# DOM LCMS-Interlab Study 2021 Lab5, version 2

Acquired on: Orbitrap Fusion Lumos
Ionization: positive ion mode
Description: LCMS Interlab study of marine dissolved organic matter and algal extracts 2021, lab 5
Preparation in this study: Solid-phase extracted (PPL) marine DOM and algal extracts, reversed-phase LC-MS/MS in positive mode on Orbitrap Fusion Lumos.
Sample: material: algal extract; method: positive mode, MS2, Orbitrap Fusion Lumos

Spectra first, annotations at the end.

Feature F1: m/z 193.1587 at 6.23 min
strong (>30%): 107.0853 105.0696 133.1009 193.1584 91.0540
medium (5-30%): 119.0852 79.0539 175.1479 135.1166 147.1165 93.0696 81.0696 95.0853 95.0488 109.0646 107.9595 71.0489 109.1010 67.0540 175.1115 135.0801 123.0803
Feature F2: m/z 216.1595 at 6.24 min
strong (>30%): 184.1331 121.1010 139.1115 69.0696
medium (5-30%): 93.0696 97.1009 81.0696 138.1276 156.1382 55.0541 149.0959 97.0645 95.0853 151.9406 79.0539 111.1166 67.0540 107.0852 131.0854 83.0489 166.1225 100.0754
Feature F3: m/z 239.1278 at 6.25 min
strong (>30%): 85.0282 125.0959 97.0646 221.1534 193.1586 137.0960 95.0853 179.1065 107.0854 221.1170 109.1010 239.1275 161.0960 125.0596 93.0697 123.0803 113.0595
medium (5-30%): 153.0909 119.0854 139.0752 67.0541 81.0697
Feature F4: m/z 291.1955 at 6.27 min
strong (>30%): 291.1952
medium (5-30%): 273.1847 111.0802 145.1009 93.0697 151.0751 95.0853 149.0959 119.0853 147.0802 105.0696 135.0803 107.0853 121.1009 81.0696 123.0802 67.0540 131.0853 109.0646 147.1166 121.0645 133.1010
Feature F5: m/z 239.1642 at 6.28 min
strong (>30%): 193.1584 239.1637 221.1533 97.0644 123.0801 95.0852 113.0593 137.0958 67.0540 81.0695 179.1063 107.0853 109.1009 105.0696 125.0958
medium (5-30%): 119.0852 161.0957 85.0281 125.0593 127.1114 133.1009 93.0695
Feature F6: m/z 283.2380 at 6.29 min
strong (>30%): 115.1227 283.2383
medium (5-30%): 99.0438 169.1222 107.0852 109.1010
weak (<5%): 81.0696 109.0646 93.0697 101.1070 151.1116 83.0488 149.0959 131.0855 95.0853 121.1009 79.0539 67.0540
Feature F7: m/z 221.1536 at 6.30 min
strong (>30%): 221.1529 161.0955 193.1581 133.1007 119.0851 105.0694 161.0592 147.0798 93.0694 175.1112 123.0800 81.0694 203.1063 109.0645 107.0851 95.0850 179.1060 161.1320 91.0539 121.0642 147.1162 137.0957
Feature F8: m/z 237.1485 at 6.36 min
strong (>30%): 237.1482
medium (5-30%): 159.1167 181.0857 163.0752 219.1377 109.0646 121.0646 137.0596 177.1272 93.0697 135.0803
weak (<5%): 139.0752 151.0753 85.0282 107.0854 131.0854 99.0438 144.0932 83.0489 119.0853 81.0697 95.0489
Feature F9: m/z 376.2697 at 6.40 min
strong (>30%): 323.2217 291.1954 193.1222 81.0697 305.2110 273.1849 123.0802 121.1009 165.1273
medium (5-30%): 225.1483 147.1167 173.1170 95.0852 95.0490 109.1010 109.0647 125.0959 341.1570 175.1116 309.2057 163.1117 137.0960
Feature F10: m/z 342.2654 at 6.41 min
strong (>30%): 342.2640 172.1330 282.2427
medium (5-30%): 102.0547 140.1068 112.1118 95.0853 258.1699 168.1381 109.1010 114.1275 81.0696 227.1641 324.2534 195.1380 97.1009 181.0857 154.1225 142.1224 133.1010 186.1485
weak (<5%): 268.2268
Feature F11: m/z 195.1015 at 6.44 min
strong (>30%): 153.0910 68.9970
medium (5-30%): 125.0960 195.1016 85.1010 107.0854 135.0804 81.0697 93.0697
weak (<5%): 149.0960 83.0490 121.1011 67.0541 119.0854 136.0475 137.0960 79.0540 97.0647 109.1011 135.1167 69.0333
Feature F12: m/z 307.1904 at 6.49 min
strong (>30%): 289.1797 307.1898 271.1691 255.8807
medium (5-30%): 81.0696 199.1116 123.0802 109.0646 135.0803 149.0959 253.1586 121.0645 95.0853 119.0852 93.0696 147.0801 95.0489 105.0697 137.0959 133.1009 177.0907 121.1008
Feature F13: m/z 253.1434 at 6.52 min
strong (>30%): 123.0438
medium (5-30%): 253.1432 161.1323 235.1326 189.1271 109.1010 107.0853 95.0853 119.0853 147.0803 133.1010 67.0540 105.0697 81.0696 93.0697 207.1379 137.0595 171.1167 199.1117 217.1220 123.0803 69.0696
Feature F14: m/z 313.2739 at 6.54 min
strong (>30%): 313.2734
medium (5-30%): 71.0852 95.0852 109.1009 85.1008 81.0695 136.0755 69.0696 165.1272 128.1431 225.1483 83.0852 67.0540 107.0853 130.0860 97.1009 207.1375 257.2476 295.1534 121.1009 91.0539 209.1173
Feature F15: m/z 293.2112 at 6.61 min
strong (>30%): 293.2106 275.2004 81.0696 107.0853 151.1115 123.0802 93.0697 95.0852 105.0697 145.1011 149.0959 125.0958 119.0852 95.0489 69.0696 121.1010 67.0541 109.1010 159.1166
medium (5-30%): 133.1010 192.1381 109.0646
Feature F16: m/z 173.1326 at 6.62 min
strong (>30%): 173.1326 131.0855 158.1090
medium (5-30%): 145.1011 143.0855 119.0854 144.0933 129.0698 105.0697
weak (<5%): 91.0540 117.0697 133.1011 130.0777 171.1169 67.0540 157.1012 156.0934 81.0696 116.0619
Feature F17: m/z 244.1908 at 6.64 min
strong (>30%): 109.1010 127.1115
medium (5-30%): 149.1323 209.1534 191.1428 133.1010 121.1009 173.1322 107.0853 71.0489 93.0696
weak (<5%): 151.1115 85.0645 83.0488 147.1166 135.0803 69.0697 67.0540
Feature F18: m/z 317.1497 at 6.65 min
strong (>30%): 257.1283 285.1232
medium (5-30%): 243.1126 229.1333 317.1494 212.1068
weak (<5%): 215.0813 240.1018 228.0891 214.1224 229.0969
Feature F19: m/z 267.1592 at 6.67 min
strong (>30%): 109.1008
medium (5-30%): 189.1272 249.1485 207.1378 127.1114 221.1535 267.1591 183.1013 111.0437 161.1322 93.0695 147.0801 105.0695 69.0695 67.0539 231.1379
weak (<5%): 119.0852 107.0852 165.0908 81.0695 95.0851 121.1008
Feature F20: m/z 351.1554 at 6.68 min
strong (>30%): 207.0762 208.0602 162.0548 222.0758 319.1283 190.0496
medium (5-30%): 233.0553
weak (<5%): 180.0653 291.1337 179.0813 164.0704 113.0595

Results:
F1 (193.1587): Composition C13H21O+; not identified further.
Annotated peaks: 193.1584 C13H21O+ precursor | 175.1479 C13H19+ loss of H2O | 147.1165 C11H15+ loss of C2H6O | 135.1166 C10H15+ loss of C3H6O | 135.0801 C9H11O+ loss of C4H10 | 133.1009 C10H13+ loss of C3H8O | 123.0803 C8H11O+ loss of C5H10 | 119.0852 C9H11+ loss of C4H10O | 109.1010 C8H13+ loss of C5H8O | 109.0646 C7H9O+ loss of C6H12 | 107.0853 C8H11+ loss of C5H10O | 105.0696 C8H9+ loss of C5H12O | 95.0853 C7H11+ loss of C6H10O | 95.0488 C6H7O+ loss of C7H14 | 93.0696 C7H9+ | 91.0540 C7H7+ | 81.0696 C6H9+ | 79.0539 C6H7+ | 71.0489 C4H7O+ | 67.0540 C5H7+
F2 (216.1595): Ion C11H22NO3+, likely [M+H]+ of C11H21NO3; structure open.
Annotated peaks: 184.1331 C10H18NO2+ loss of CH4O | 166.1225 C10H16NO+ loss of CH6O2 | 156.1382 C9H18NO+ loss of C2H4O2 | 149.0959 C10H13O+ loss of CH9NO2 | 139.1115 C9H15O+ loss of C2H7NO2 | 138.1276 C9H16N+ loss of C2H6O3 | 131.0854 C10H11+ loss of CH11NO3 | 121.1010 C9H13+ loss of C2H9NO3 | 111.1166 C8H15+ | 107.0852 C8H11+ | 100.0754 C5H10NO+ | 97.1009 C7H13+ | 97.0645 C6H9O+ | 95.0853 C7H11+ | 93.0696 C7H9+ | 83.0489 C5H7O+ | 81.0696 C6H9+ | 79.0539 C6H7+ | 69.0696 C5H9+ | 67.0540 C5H7+ | 55.0541 C4H7+
F3 (239.1278): Best ion formula, uncertain: C13H19O4+.
Annotated peaks: 239.1275 C13H19O4+ precursor | 221.1170 C13H17O3+ loss of H2O | 179.1065 C11H15O2+ loss of C2H4O2 | 161.0960 C11H13O+ loss of C2H6O3 | 153.0909 C9H13O2+ loss of C4H6O2 | 139.0752 C8H11O2+ | 137.0960 C9H13O+ | 125.0959 C8H13O+ | 125.0596 C7H9O2+ | 123.0803 C8H11O+ | 119.0854 C9H11+ | 113.0595 C6H9O2+ | 109.1010 C8H13+ | 107.0854 C8H11+ | 97.0646 C6H9O+ | 95.0853 C7H11+ | 93.0697 C7H9+ | 85.0282 C4H5O2+ | 81.0697 C6H9+ | 67.0541 C5H7+
F4 (291.1955): Composition C18H27O3+; not identified further.
Annotated peaks: 291.1952 C18H27O3+ precursor | 273.1847 C18H25O2+ loss of H2O | 151.0751 C9H11O2+ | 149.0959 C10H13O+ | 147.1166 C11H15+ | 147.0802 C10H11O+ | 145.1009 C11H13+ | 135.0803 C9H11O+ | 133.1010 C10H13+ | 131.0853 C10H11+ | 123.0802 C8H11O+ | 121.1009 C9H13+ | 121.0645 C8H9O+ | 119.0853 C9H11+ | 111.0802 C7H11O+ | 109.0646 C7H9O+ | 107.0853 C8H11+ | 105.0696 C8H9+ | 95.0853 C7H11+ | 93.0697 C7H9+ | 81.0696 C6H9+ | 67.0540 C5H7+
F5 (239.1642): Composition C14H23O3+; not identified further.
Annotated peaks: 239.1637 C14H23O3+ precursor | 221.1533 C14H21O2+ loss of H2O | 193.1584 C13H21O+ loss of CH2O2 | 179.1063 C11H15O2+ loss of C3H8O | 161.0957 C11H13O+ loss of C3H10O2 | 137.0958 C9H13O+ | 133.1009 C10H13+ | 127.1114 C8H15O+ | 125.0958 C8H13O+ | 125.0593 C7H9O2+ | 123.0801 C8H11O+ | 119.0852 C9H11+ | 113.0593 C6H9O2+ | 109.1009 C8H13+ | 107.0853 C8H11+ | 105.0696 C8H9+ | 97.0644 C6H9O+ | 95.0852 C7H11+ | 93.0695 C7H9+ | 85.0281 C4H5O2+ | 81.0695 C6H9+ | 67.0540 C5H7+
F6 (283.2380): Best ion formula, uncertain: C16H31N2O2+.
Annotated peaks: 283.2383 C16H31N2O2+ precursor | 169.1222 C10H17O2+ | 115.1227 C6H15N2+ | 109.1010 C8H13+ | 109.0646 C7H9O+ | 107.0852 C8H11+ | 101.1070 C5H13N2+ | 99.0438 C5H7O2+ | 93.0697 C7H9+ | 81.0696 C6H9+
F7 (221.1536): Composition C14H21O2+; not identified further. May be an in-source fragment of F5.
Annotated peaks: 221.1529 C14H21O2+ precursor | 193.1581 C13H21O+ loss of CO | 179.1060 C11H15O2+ loss of C3H6 | 175.1112 C12H15O+ loss of C2H6O | 161.1320 C12H17+ loss of C2H4O2 | 161.0955 C11H13O+ loss of C3H8O | 147.1162 C11H15+ loss of C3H6O2 | 147.0798 C10H11O+ loss of C4H10O | 137.0957 C9H13O+ loss of C5H8O | 133.1007 C10H13+ loss of C4H8O2 | 123.0800 C8H11O+ loss of C6H10O | 121.0642 C8H9O+ | 119.0851 C9H11+ | 109.0645 C7H9O+ | 107.0851 C8H11+ | 105.0694 C8H9+ | 95.0850 C7H11+ | 93.0694 C7H9+ | 91.0539 C7H7+ | 81.0694 C6H9+
F8 (237.1485): Ion C14H21O3+, likely [M+H]+ of C14H20O3; structure open.
Annotated peaks: 237.1482 C14H21O3+ precursor | 219.1377 C14H19O2+ loss of H2O | 181.0857 C10H13O3+ loss of C4H8 | 177.1272 C12H17O+ loss of C2H4O2 | 163.0752 C10H11O2+ loss of C4H10O | 159.1167 C12H15+ loss of C2H6O3 | 151.0753 C9H11O2+ loss of C5H10O | 144.0932 C11H12+• | 139.0752 C8H11O2+ loss of C6H10O | 137.0596 C8H9O2+ | 135.0803 C9H11O+ | 131.0854 C10H11+ | 121.0646 C8H9O+ | 119.0853 C9H11+ | 109.0646 C7H9O+ | 107.0854 C8H11+ | 99.0438 C5H7O2+ | 95.0489 C6H7O+ | 93.0697 C7H9+ | 85.0282 C4H5O2+ | 83.0489 C5H7O+ | 81.0697 C6H9+
F9 (376.2697): Ion C19H38NO6+, likely [M+NH4]+ of C19H34O6; structure open.
Annotated peaks: 323.2217 C19H31O4+ loss of 2 H2O + NH3 | 309.2057 C18H29O4+ loss of CH9NO2 | 305.2110 C19H29O3+ loss of H9NO3 | 291.1954 C18H27O3+ loss of CH11NO3 | 273.1849 C18H25O2+ | 193.1222 C12H17O2+ | 175.1116 C12H15O+ | 173.1170 C9H17O3+ | 165.1273 C11H17O+ | 163.1117 C11H15O+ | 147.1167 C11H15+ | 137.0960 C9H13O+ | 125.0959 C8H13O+ | 123.0802 C8H11O+ | 121.1009 C9H13+ | 109.1010 C8H13+ | 109.0647 C7H9O+ | 95.0852 C7H11+ | 95.0490 C6H7O+ | 81.0697 C6H9+
F10 (342.2654): Composition C19H36NO4+; not identified further.
Annotated peaks: 342.2640 C19H36NO4+ precursor | 324.2534 C19H34NO3+ loss of H2O | 282.2427 C17H32NO2+ loss of C2H4O2 | 268.2268 C16H30NO2+ loss of C3H6O2 | 258.1699 C13H24NO4+ loss of C6H12 | 227.1641 C13H23O3+ | 195.1380 C12H19O2+ | 186.1485 C10H20NO2+ | 181.0857 C10H13O3+ | 172.1330 C9H18NO2+ | 168.1381 C10H18NO+ | 154.1225 C9H16NO+ | 142.1224 C8H16NO+ | 140.1068 C8H14NO+ | 133.1010 C10H13+ | 114.1275 C7H16N+ | 112.1118 C7H14N+ | 109.1010 C8H13+ | 102.0547 C4H8NO2+ | 97.1009 C7H13+ | 95.0853 C7H11+ | 81.0696 C6H9+
F11 (195.1015): Composition C11H15O3+; not identified further.
Annotated peaks: 195.1016 C11H15O3+ precursor | 153.0910 C9H13O2+ loss of C2H2O | 149.0960 C10H13O+ loss of CH2O2 | 135.0804 C9H11O+ loss of C2H4O2 | 125.0960 C8H13O+ loss of C3H2O2 | 107.0854 C8H11+ loss of C3H4O3 | 93.0697 C7H9+ | 81.0697 C6H9+ | 68.9970 C3HO2+
F12 (307.1904): Composition C18H27O4+; not identified further.
Annotated peaks: 307.1898 C18H27O4+ precursor | 289.1797 C18H25O3+ loss of H2O | 271.1691 C18H23O2+ loss of 2 H2O | 253.1586 C18H21O+ loss of 3 H2O | 177.0907 C11H13O2+ | 149.0959 C10H13O+ | 147.0801 C10H11O+ | 137.0959 C9H13O+ | 135.0803 C9H11O+ | 133.1009 C10H13+ | 123.0802 C8H11O+ | 121.1008 C9H13+ | 121.0645 C8H9O+ | 119.0852 C9H11+ | 109.0646 C7H9O+ | 105.0697 C8H9+ | 95.0853 C7H11+ | 95.0489 C6H7O+ | 93.0696 C7H9+ | 81.0696 C6H9+
F13 (253.1434): Ion C14H21O4+, likely [M+H]+ of C14H20O4; structure open.
Annotated peaks: 253.1432 C14H21O4+ precursor | 235.1326 C14H19O3+ loss of H2O | 217.1220 C14H17O2+ loss of 2 H2O | 207.1379 C13H19O2+ loss of CH2O2 | 199.1117 C14H15O+ loss of 3 H2O | 189.1271 C13H17O+ loss of CH2O2 + H2O | 171.1167 C13H15+ loss of CH6O4 | 161.1323 C12H17+ loss of C2H4O4 | 147.0803 C10H11O+ | 137.0595 C8H9O2+ | 133.1010 C10H13+ | 123.0803 C8H11O+ | 123.0438 C7H7O2+ | 119.0853 C9H11+ | 109.1010 C8H13+ | 107.0853 C8H11+ | 105.0697 C8H9+ | 95.0853 C7H11+ | 93.0697 C7H9+ | 81.0696 C6H9+ | 69.0696 C5H9+ | 67.0540 C5H7+
F14 (313.2739): Composition C19H37O3+; not identified further.
Annotated peaks: 313.2734 C19H37O3+ precursor | 257.2476 C16H33O2+ loss of C3H4O | 165.1272 C11H17O+ | 121.1009 C9H13+ | 109.1009 C8H13+ | 107.0853 C8H11+ | 97.1009 C7H13+ | 95.0852 C7H11+ | 91.0539 C7H7+ | 85.1008 C6H13+ | 83.0852 C6H11+ | 81.0695 C6H9+ | 71.0852 C5H11+ | 69.0696 C5H9+ | 67.0540 C5H7+
F15 (293.2112): Composition C18H29O3+; not identified further.
Annotated peaks: 293.2106 C18H29O3+ precursor | 275.2004 C18H27O2+ loss of H2O | 159.1166 C12H15+ | 151.1115 C10H15O+ | 149.0959 C10H13O+ | 145.1011 C11H13+ | 133.1010 C10H13+ | 125.0958 C8H13O+ | 123.0802 C8H11O+ | 121.1010 C9H13+ | 119.0852 C9H11+ | 109.1010 C8H13+ | 109.0646 C7H9O+ | 107.0853 C8H11+ | 105.0697 C8H9+ | 95.0852 C7H11+ | 95.0489 C6H7O+ | 93.0697 C7H9+ | 81.0696 C6H9+ | 69.0696 C5H9+ | 67.0541 C5H7+
F16 (173.1326): Composition C13H17+; not identified further.
Annotated peaks: 173.1326 C13H17+ precursor | 158.1090 C12H14+• | 145.1011 C11H13+ loss of C2H4 | 144.0933 C11H12+• | 143.0855 C11H11+ loss of C2H6 | 133.1011 C10H13+ loss of C3H4 | 131.0855 C10H11+ loss of C3H6 | 129.0698 C10H9+ loss of C3H8 | 119.0854 C9H11+ loss of C4H6 | 117.0697 C9H9+ loss of C4H8 | 105.0697 C8H9+ loss of C5H8 | 91.0540 C7H7+ loss of C6H10 | 67.0540 C5H7+
F17 (244.1908): Composition C13H26NO3+; not identified further.
Annotated peaks: 209.1534 C13H21O2+ loss of H2O + NH3 | 191.1428 C13H19O+ loss of 2 H2O + NH3 | 173.1322 C13H17+ loss of H9NO3 | 151.1115 C10H15O+ loss of C3H11NO2 | 149.1323 C11H17+ loss of C2H9NO3 | 133.1010 C10H13+ | 127.1115 C8H15O+ | 121.1009 C9H13+ | 109.1010 C8H13+ | 107.0853 C8H11+ | 93.0696 C7H9+ | 85.0645 C5H9O+ | 83.0488 C5H7O+ | 71.0489 C4H7O+
F18 (317.1497): Ion C17H21N2O4+, likely [M+H]+ of C17H20N2O4; structure open.
Annotated peaks: 317.1494 C17H21N2O4+ precursor | 285.1232 C16H17N2O3+ loss of CH4O | 257.1283 C15H17N2O2+ loss of C2H4O2 | 243.1126 C14H15N2O2+ loss of C3H6O2 | 240.1018 C15H14NO2+ loss of C2H7NO2 | 229.1333 C14H17N2O+ loss of C3H4O3 | 215.0813 C12H11N2O2+ | 212.1068 C14H14NO+
F19 (267.1592): Composition C15H23O4+; not identified further.
Annotated peaks: 267.1591 C15H23O4+ precursor | 249.1485 C15H21O3+ loss of H2O | 231.1379 C15H19O2+ loss of 2 H2O | 221.1535 C14H21O2+ loss of CH2O2 | 207.1378 C13H19O2+ loss of C2H4O2 | 189.1272 C13H17O+ loss of C2H6O3 | 183.1013 C10H15O3+ loss of C5H8O | 165.0908 C10H13O2+ | 161.1322 C12H17+ | 147.0801 C10H11O+ | 127.1114 C8H15O+ | 119.0852 C9H11+ | 111.0437 C6H7O2+ | 109.1008 C8H13+ | 107.0852 C8H11+ | 105.0695 C8H9+ | 95.0851 C7H11+ | 93.0695 C7H9+ | 81.0695 C6H9+ | 69.0695 C5H9+ | 67.0539 C5H7+
F20 (351.1554): Best ion formula, uncertain: C17H23N2O6+.
Annotated peaks: 319.1283 C16H19N2O5+ loss of CH4O | 233.0553 C11H9N2O4+ | 222.0758 C11H12NO4+ | 208.0602 C10H10NO4+ | 207.0762 C10H11N2O3+ | 190.0496 C10H8NO3+ | 162.0548 C9H8NO2+
